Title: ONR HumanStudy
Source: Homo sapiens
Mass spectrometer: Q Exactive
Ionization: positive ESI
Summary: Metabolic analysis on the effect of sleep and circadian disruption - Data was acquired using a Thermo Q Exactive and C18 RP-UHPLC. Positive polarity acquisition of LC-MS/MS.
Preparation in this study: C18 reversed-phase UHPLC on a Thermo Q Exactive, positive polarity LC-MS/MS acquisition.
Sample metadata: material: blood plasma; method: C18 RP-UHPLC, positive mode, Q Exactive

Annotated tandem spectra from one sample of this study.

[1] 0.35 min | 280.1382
72.081 = 69 C4H10N+;
84.081 = 12 C5H10N+;
85.028 = 18 C4H5O2+;
97.028 = 12 C5H5O2+;
104.107 = 12 C5H14NO+;
114.091 = 42 C6H12NO+;
118.086 = 92 C5H12NO2+;
127.039 = 12 C6H7O3+;
130.086 = 18 C6H12NO2+;
160.097 = 38 C7H14NO3+;
198.113 = 21 C10H16NO3+ (CH6O4 lost);
216.123 = 69 C10H18NO4+ (CH2O2 + H2O lost);
221.018 = 14;
234.133 = 15 C10H20NO5+ (CH2O2 lost);
244.118 = 66 C11H18NO5+ (2 H2O lost);
262.128 = 100 C11H20NO6+ (H2O lost);
263.131 = 17;
280.138 = 11 precursor
ID: C11H22NO7+; most likely C11H21NO7 as [M+H]+. No structure assigned.
Structure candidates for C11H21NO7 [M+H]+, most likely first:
CC(C)C(NC(C=O)C(O)C(O)C(O)CO)C(=O)O 0.15
N-(1-deoxy-fructopyranos-1-yl)-valine betaine, CC(C)C(NCC1(O)OCC(O)C(O)C1O)C(=O)O 0.10
CC(C)C(NCC(=O)C(O)C(O)C(O)CO)C(=O)O 0.07
N-(1-Deoxy-1-fructosyl)valine, CC(C)C(NCC1(O)OC(CO)C(O)C1O)C(=O)O 0.05
CC(C)C(NC1OC(CO)C(O)C(O)C1O)C(=O)O 0.04
not listed 0.59

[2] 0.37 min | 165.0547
56.965 = 8;
84.960 = 54;
91.054 = 5 C7H7+ (C2H2O3 lost);
95.049 = 26 C6H7O+ (C3H2O2 lost);
102.970 = 13;
119.049 = 38 C8H7O+ (CH2O2 lost);
120.081 = 7;
120.981 = 7;
123.044 = 100 C7H7O2+ (C2H2O lost);
124.047 = 9;
130.034 = 6;
139.039 = 31 C7H7O3+ (C2H2 lost);
141.102 = 4;
143.997 = 4;
147.044 = 20 C9H7O2+ (H2O lost);
148.045 = 8;
152.029 = 7;
165.054 = 5 precursor
ID: Composition C9H9O3+; not identified further.

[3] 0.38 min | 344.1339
70.065 = 11 C4H8N+;
85.028 = 17 C4H5O2+;
112.099 = 62;
119.049 = 11 C8H7O+;
123.044 = 22 C7H7O2+;
136.076 = 53 C8H10NO+;
147.044 = 18 C9H7O2+;
148.076 = 11 C9H10NO+;
165.055 = 100 C9H9O3+;
166.058 = 11;
178.086 = 32 C10H12NO2+;
182.081 = 86 C9H12NO3+;
183.085 = 10;
224.092 = 39 C11H14NO4+;
280.117 = 22 C14H18NO5+ (CH2O2 + H2O lost);
302.019 = 31;
308.112 = 32 C15H18NO6+ (2 H2O lost);
326.123 = 26 C15H20NO7+ (H2O lost)
ID: C15H22NO8+; most likely C15H21NO8 as [M+H]+. No structure assigned.
Structure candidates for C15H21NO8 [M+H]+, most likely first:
O=C(O)C(Cc1ccc(O)cc1)NC1OC(CO)C(O)C(O)C1O 0.15
N-(1-deoxy-fructopyranos-1-yl)-tyrosine betaine, O=C(O)C(Cc1ccc(O)cc1)NCC1(O)OCC(O)C(O)C1O 0.05
N-Fructosyl tyrosine, O=C(O)C(Cc1ccc(O)cc1)NCC1(O)OC(CO)C(O)C1O 0.03
O=C(O)C(Cc1ccc(O)cc1)NC1(CO)OC(CO)C(O)C1O 0.03
not listed 0.74

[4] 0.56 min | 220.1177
56.966 = 7;
72.045 = 7 C3H6NO+;
84.082 = 8 C5H10N+;
85.066 = 7 C5H9O+;
90.055 = 100 C3H8NO2+;
90.977 = 12;
103.076 = 7;
116.034 = 16 C4H6NO3+ (piece *C(=O)NCCC(=O)O);
124.076 = 11 C7H10NO+ (C2H8O4 lost);
130.065 = 10 C9H8N+ (H10O5 lost);
158.060 = 20;
174.987 = 8;
175.087 = 67;
184.097 = 24 C9H14NO3+ (2 H2O lost);
193.042 = 11;
196.943 = 7;
202.108 = 37 C9H16NO4+ (H2O lost);
220.120 = 28 precursor
ID: [M+H]+ of C9H17NO5: pantothenic acid, CC(C)(CO)C(O)C(=O)NCCC(=O)O.
Structure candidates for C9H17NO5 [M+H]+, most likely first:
pantothenic acid, CC(C)(CO)C(O)C(=O)NCCC(=O)O 0.93
not listed 0.07

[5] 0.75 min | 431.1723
96.006 = 6 C2H3NNaO2+;
130.066 = 2;
182.059 = 3;
188.071 = 13 C11H10NO2+;
205.101 = 2;
210.055 = 6 C13H8NO2+;
212.120 = 5;
227.079 = 100;
228.082 = 13
ID: Composition C22H24N4NaO4+; not identified further.

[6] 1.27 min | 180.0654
56.966 = 3;
95.050 = 2;
105.033 = 100 C7H5O+ (C2H5NO2 lost);
106.037 = 11;
111.968 = 11;
120.082 = 3;
129.979 = 5;
139.965 = 3;
139.984 = 6;
157.976 = 2;
157.995 = 2;
174.987 = 5;
176.983 = 2
ID: Composition C9H10NO3+; not identified further.

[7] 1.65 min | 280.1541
60.081 = 13 C3H10N+;
69.071 = 2;
84.960 = 3;
85.028 = 100 C4H5O2+;
86.032 = 4;
90.977 = 3;
91.055 = 5 C7H7+;
124.088 = 3;
149.025 = 11;
204.047 = 5;
217.962 = 3;
218.931 = 3;
221.084 = 9;
234.954 = 10;
256.910 = 3;
257.970 = 4;
274.920 = 3;
280.154 = 41 precursor
ID: Composition C15H22NO4+; not identified further.

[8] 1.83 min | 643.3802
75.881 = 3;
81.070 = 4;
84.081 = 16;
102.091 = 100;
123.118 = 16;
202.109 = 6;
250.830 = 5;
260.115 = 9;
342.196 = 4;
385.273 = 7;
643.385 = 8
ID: No annotation.

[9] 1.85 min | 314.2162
59.050 = 5 C3H7O+;
70.066 = 3;
89.060 = 100 C4H9O2+;
102.091 = 55;
103.076 = 5 C5H11O2+;
123.118 = 9 C9H15+;
133.086 = 62 C6H13O3+;
134.090 = 4;
147.103 = 6;
149.061 = 4;
177.114 = 11;
182.044 = 4;
191.129 = 4;
232.931 = 18;
250.941 = 7;
268.101 = 15;
286.109 = 11;
297.190 = 26 C13H29O7+ (NH3 lost)
ID: Composition C13H32NO7+; not identified further.

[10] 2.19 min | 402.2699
68.092 = 5;
87.045 = 6 C4H7O2+;
89.060 = 100 C4H9O2+;
89.997 = 5;
128.873 = 6;
130.067 = 5;
133.086 = 78 C6H13O3+;
134.874 = 5;
134.990 = 5;
151.998 = 5;
175.120 = 7;
177.114 = 24 C11H15NO+•;
214.032 = 6;
314.883 = 6;
385.246 = 8
ID: Composition C17H40NO9+; not identified further.

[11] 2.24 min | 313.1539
87.045 = 4 C4H7O2+;
89.060 = 3;
120.081 = 100 C8H10N+;
121.084 = 10;
166.086 = 6 C9H12NO2+;
268.100 = 4
ID: [M+H]+ of C18H20N2O3: Phe-Phe, NC(Cc1ccccc1)C(=O)NC(Cc1ccccc1)C(=O)O, or an isomer much like it.
Structure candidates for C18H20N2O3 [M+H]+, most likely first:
Phe-Phe, NC(Cc1ccccc1)C(=O)NC(Cc1ccccc1)C(=O)O 0.93
not listed 0.07

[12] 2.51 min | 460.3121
58.066 = 6;
59.050 = 6 C3H7O+;
67.984 = 4;
87.045 = 7 C4H7O2+;
87.901 = 4;
89.060 = 100 C4H9O2+;
133.086 = 67 C6H13O3+;
177.113 = 12 C8H17O4+;
255.014 = 5;
344.194 = 5;
376.837 = 5
ID: C20H46NO10+; most likely C20H42O10 as [M+NH4]+. No structure assigned.
Structure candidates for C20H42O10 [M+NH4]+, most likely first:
OCCOCCOCCOCCOCCCCOCCOCCOCCOCCO 0.48
PEG-10EO, CCOCCOCCOCCOCCOCCOCCOCCOCCOCCO 0.08
not listed 0.44

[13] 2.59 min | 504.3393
59.050 = 4 C3H7O+;
87.045 = 6 C4H7O2+;
89.060 = 100 C4H9O2+;
103.076 = 5 C5H11O2+;
133.086 = 58 C6H13O3+;
134.091 = 4;
147.103 = 8;
149.133 = 3;
177.114 = 14 C11H15NO+•;
197.993 = 4;
239.152 = 4
ID: C22H50NO11+; most likely C22H46O11 as [M+NH4]+. No structure assigned.
Structure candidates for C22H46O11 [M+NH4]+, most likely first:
CCOCCOCCOCCOCCOCCOCCOCCOCCOCCOCCO 0.50
CCC(O)COCCOCCOCCOCCOCCOCCOCCOCCOCCO 0.04
not listed 0.46

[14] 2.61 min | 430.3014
59.050 = 31 C3H7O+;
62.957 = 4;
78.896 = 5;
89.060 = 100 C4H9O2+;
90.064 = 6;
92.120 = 6;
103.076 = 12 C5H11O2+;
106.146 = 5;
133.086 = 56 C6H13O3+;
147.104 = 26;
191.130 = 10 C12H17NO+•;
229.976 = 5;
258.156 = 5;
342.302 = 6;
413.277 = 7
ID: Composition C19H44NO9+; not identified further.

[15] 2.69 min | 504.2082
108.013 = 2;
153.056 = 3;
197.081 = 100 C10H13O4+;
198.087 = 11;
225.255 = 3;
293.143 = 21 C19H19NO2+•;
399.433 = 3
ID: Composition C22H34NO12+; not identified further.

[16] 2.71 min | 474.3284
59.050 = 28 C3H7O+;
87.045 = 10 C4H7O2+;
89.061 = 100 C4H9O2+;
103.076 = 11 C5H11O2+;
133.086 = 45 C6H13O3+;
147.104 = 20;
151.923 = 5;
207.834 = 4;
282.308 = 6;
386.691 = 6;
457.305 = 5
ID: C21H48NO10+; most likely C21H44O10 as [M+NH4]+. No structure assigned. Likely class: Organooxygen compounds.
Structure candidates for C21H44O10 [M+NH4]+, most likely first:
CCOCCOCCOCCOCCOCCOCCOCCOCCOCCOC 0.12
not listed 0.88

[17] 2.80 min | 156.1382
55.055 = 3;
56.965 = 4;
57.070 = 18 C4H9+ (C5H9NO lost);
72.081 = 100 C4H10N+ (C5H8O lost);
73.084 = 5;
97.007 = 3;
106.992 = 4;
115.964 = 5;
125.003 = 11
ID: Composition C9H18NO+; not identified further.

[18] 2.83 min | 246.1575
124.087 = 29 C6H10N3+;
176.974 = 7;
178.120 = 19 C9H17NNaO+ (C3H4N2 lost);
205.131 = 100 C10H18N2NaO+ (C2H3N lost);
206.116 = 2;
206.138 = 15;
206.950 = 2;
224.961 = 3;
228.125 = 3
ID: Composition C12H21N3NaO+; not identified further. Another ion of the same compound would help confirm this.

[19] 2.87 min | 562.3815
59.050 = 9 C3H7O+;
87.045 = 7 C4H7O2+;
89.060 = 100 C4H9O2+;
103.076 = 7 C5H11O2+;
133.086 = 57 C6H13O3+;
147.103 = 6;
177.113 = 5 C8H17O4+;
267.999 = 4;
496.565 = 5
ID: C25H56NO12+; most likely C25H52O12 as [M+NH4]+. No structure assigned.
Structure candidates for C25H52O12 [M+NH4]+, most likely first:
CC(C)OCCOCCOCCOCCOCCOCCOCCOCCOCCOCCOCCO 0.06
CCOCCOCCOCCOCCOCCOCCOCCOCCOCCOCCOCCOC 0.05
CC(COCCOCCOCCOCCOCCO)OCC(C)OCC(C)OCCOCCOCCO (in silico) 0.04
not listed 0.85

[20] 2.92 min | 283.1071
57.071 = 4 C4H9+;
69.070 = 5 C5H9+;
71.086 = 3;
81.070 = 5 C6H9+;
84.081 = 4;
95.086 = 6;
109.066 = 4;
149.134 = 4;
152.017 = 3;
165.092 = 3;
213.105 = 7;
226.077 = 28;
229.100 = 17;
234.016 = 4;
240.092 = 6;
241.097 = 100 C14H13N2O2+ (C2H2O lost);
242.104 = 16 C14H14N2O2+•;
255.116 = 14
ID: Composition C16H15N2O3+; not identified further. Another ion of the same compound would help confirm this.

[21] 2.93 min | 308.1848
60.081 = 5 C3H10N+;
85.028 = 100 C4H5O2+;
86.032 = 4;
123.044 = 4;
147.080 = 20 C10H11O+;
148.084 = 3;
165.091 = 15 C10H13O2+;
249.112 = 24 C14H17O4+ (C3H9N lost);
250.115 = 5;
308.184 = 30 precursor
ID: Composition C17H26NO4+; not identified further.

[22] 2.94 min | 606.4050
50.023 = 5;
57.000 = 4;
59.050 = 9 C3H7O+;
87.045 = 7 C4H7O2+;
89.060 = 100 C4H9O2+;
103.076 = 10 C5H11O2+;
121.988 = 5;
133.086 = 59 C6H13O3+;
177.114 = 10 C11H15NO+•;
225.883 = 6
ID: C27H60NO13+; most likely C27H56O13 as [M+NH4]+. No structure assigned.

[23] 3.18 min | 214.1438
57.071 = 21 C4H9+;
58.066 = 12 C3H8N+;
72.082 = 12 C4H10N+;
86.060 = 17 C4H8NO+;
86.097 = 17 C5H12N+;
88.076 = 26 C4H10NO+;
100.076 = 20 C5H10NO+;
107.086 = 12 C8H11+;
109.102 = 12 C8H13+;
123.082 = 23;
126.129 = 28;
149.942 = 28;
149.962 = 16;
151.114 = 21;
151.941 = 13;
168.138 = 100 C10H18NO+ (CH2O2 lost);
169.142 = 14;
214.143 = 95 precursor
ID: C11H20NO3+; most likely C11H19NO3 as [M+H]+. No structure assigned.

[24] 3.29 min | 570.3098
70.065 = 34 C4H8N+;
121.066 = 20;
161.098 = 18;
161.132 = 46 C12H17+;
255.214 = 46 C16H31S+;
273.224 = 10 C16H33OS+;
353.177 = 41 C19H29O4S+;
365.290 = 21 C19H41O6+;
394.318 = 27;
412.321 = 97 C27H42NO2+;
413.332 = 26;
430.331 = 41 C27H44NO3+;
431.341 = 10;
463.260 = 24;
492.286 = 9;
510.288 = 100 C27H44NO6S+ (C2H4O2 lost);
511.290 = 39;
570.310 = 88 precursor
ID: C29H48NO8S+; most likely C29H47NO8S as [M+H]+. No structure assigned.

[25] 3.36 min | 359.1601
81.070 = 2;
123.118 = 3;
127.076 = 3;
130.065 = 31 C9H8N+;
132.082 = 3;
144.082 = 4;
146.060 = 38 C9H8NO+;
155.071 = 3;
159.091 = 16 C10H11N2+;
160.097 = 3;
188.071 = 100 C11H10NO2+;
189.077 = 14;
205.099 = 4;
209.901 = 3;
295.143 = 18 C18H19N2O2+ (CH2O2 + H2O lost);
295.768 = 2;
296.150 = 5;
341.154 = 5
ID: C19H23N2O5+; most likely C19H22N2O5 as [M+H]+. No structure assigned.
Structure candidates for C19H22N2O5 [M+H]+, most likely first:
O=C(O)C(Cc1c[nH]c2ccccc12)NC(=O)C1CCCCC1C(=O)O (in silico) 0.09
not listed 0.91

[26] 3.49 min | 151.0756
79.018 = 3;
79.054 = 4;
87.004 = 5;
88.004 = 19;
88.023 = 15;
91.054 = 9 C7H7+ (C2H4O2 lost);
97.010 = 13;
97.028 = 6 C5H5O2+ (C4H6 lost);
100.014 = 3;
105.070 = 11 C8H9+ (CH2O2 lost);
107.086 = 100 C8H11+ (CO2 lost);
108.089 = 12;
109.065 = 7 C7H9O+ (C2H2O lost);
111.020 = 3;
115.964 = 4;
128.019 = 4;
133.065 = 5 C9H9O+ (H2O lost);
151.075 = 10 precursor
ID: C9H11O2+; most likely C9H10O2 as [M+H]+. No structure assigned.
Structure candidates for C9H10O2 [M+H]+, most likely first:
3,4-Dimethylbenzoic acid, Cc1ccc(C(=O)O)cc1C 0.21
2,3-dimethylbenzoic acid, Cc1cccc(C(=O)O)c1C 0.08
3,5-dimethylbenzoic acid, Cc1cc(C)cc(C(=O)O)c1 0.08
2,4-dimethylbenzoic acid, Cc1ccc(C(=O)O)c(C)c1 0.05
not listed 0.58

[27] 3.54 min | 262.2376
56.050 = 3 C3H6N+;
56.892 = 2;
57.071 = 4 C4H9+;
58.066 = 5 C3H8N+;
74.061 = 4 C3H8NO+;
88.076 = 3 C4H10NO+;
90.978 = 15;
93.071 = 3 C7H9+;
101.120 = 2;
116.054 = 4;
118.087 = 3;
122.082 = 4 C4H12NO3+;
182.844 = 2;
214.216 = 32 C13H28NO+ (CH4O2 lost);
217.926 = 3;
240.913 = 3;
262.237 = 100 precursor
ID: Composition C14H32NO3+; not identified further.
Structure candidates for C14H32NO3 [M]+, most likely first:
CCCCCCCCCC[N+](O)(CCO)CCO (in silico) 0.15
not listed 0.85

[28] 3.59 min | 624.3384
145.101 = 38 C11H13+;
149.134 = 12;
199.151 = 6;
201.166 = 10;
245.155 = 9;
309.257 = 81 C23H33+;
310.260 = 25;
319.246 = 7 C17H35O5+;
337.252 = 32 C24H33O+;
338.258 = 9;
355.263 = 62 C24H35O2+;
356.273 = 15 C24H36O2+•;
373.274 = 19 C24H37O3+;
412.289 = 14 C19H42NO8+;
430.296 = 31 C26H40NO4+;
431.306 = 14;
448.306 = 100 C26H42NO5+;
449.318 = 31
ID: C32H50NO11+; most likely C32H49NO11 as [M+H]+. No structure assigned.

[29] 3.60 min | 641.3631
50.912 = 6;
76.040 = 36 C2H6NO2+;
81.071 = 8 C6H9+;
147.118 = 8;
209.119 = 27 C15H15N+•;
309.262 = 41;
337.255 = 33;
355.269 = 37;
412.293 = 14;
430.301 = 37;
448.305 = 100 C26H42NO5+;
449.312 = 30 C23H45O8+
ID: C32H53N2O11+; most likely C32H49NO11 as [M+NH4]+. No structure assigned. Likely class: Steroids and steroid derivatives.
Structure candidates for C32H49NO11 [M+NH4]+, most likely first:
CC(CCC(=O)NCC(=O)O)C1CCC2C3CCC4CC(OC(=O)C(O)C(O)C(O)C(O)C=O)CCC4(C)C3CC(=O)C12C (in silico) 0.08
CC(CCC(=O)NCC(=O)O)C1CCC2C3CCC4CC(OC5OC(C(=O)O)C(O)C(O)C5O)CCC4(C)C3CC(=O)C12C (in silico) 0.06
not listed 0.86
